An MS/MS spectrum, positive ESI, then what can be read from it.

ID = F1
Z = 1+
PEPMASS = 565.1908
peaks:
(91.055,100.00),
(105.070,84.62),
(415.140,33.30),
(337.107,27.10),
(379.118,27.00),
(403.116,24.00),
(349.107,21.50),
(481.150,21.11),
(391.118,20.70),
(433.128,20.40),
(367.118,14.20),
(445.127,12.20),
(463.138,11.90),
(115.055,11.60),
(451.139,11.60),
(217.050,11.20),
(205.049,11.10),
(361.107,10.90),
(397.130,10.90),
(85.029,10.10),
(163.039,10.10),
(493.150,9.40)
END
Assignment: The ion is C27H33O13+. Estimated probability 1.00. Collision energy 27.5.
Chance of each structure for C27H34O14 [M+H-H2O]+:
  13% O=C(CCc1ccccc1)c1c(O)c(C2OC(CO)C(O)C(O)C2O)c(O)c(C2OC(CO)C(O)C(O)C2O)c1O
  87% something else

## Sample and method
Study organism: Passiflora edulis
Instrument: Q Exactive
Project: Reference metabolome of Passiflora edulis, several tissues, redundant spectra removed
